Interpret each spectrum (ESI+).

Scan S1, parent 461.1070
133.028 ... 100 <C8H5O2+>
135.044 ... 15 <C8H7O2+>
151.039 ... 74 <C8H7O3+>
161.023 ... 29 <C9H5O3+>
163.039 ... 17 <C9H7O3+>
165.054 ... 87 <C9H9O3+>
177.054 ... 56 <C10H9O3+>
179.033 ... 34 <C9H7O4+>
189.017 ... 31
193.049 ... 84 <C10H9O4+>
205.050 ... 21 <C11H9O4+>
207.029 ... 19 <C10H7O5+>
221.044 ... 46 <C11H9O5+>
239.055 ... 26 <C11H11O6+>
Call: The ion is C22H21O11+. Observed at 249 s.

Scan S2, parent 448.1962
85.029 ... 5 <C4H5O2+>
121.065 ... 16 <C8H9O+>
123.044 ... 2
127.039 ... 2
143.049 ... 3 <C10H7O+>
159.080 ... 3
161.059 ... 7 <C10H9O2+>
164.070 ... 4 <C9H10NO2+>
269.117 ... 31 <C17H17O3+>
286.143 ... 69 <C17H20NO3+>
448.196 ... 100 <C23H30NO8+ precursor>
Call: Ion C23H30NO8+, likely [M+H]+ of C23H29NO8; structure open. Class: Isoquinolines and derivatives. Observed at 248 s.

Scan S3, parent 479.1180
127.039 ... 13 <C6H7O3+>
135.044 ... 21 <C8H7O2+>
151.039 ... 19 <C8H7O3+>
163.039 ... 31 <C9H7O3+>
177.054 ... 34 <C10H9O3+>
179.033 ... 38 <C9H7O4+>
191.033 ... 17 <C10H7O4+>
193.049 ... 17 <C10H9O4+>
205.049 ... 14 <C11H9O4+>
207.028 ... 28 <C10H7O5+>
221.044 ... 23 <C11H9O5+>
223.059 ... 18 <C11H11O5+>
239.054 ... 100 <C11H11O6+>
257.065 ... 19 <C11H13O7+>
Call: The ion is C22H23O12+. Observed at 249 s.

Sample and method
Organism: Pentas
Acquired on: Orbitrap Fusion
Setting: botanical garden, adult live plants
Material: stem
Data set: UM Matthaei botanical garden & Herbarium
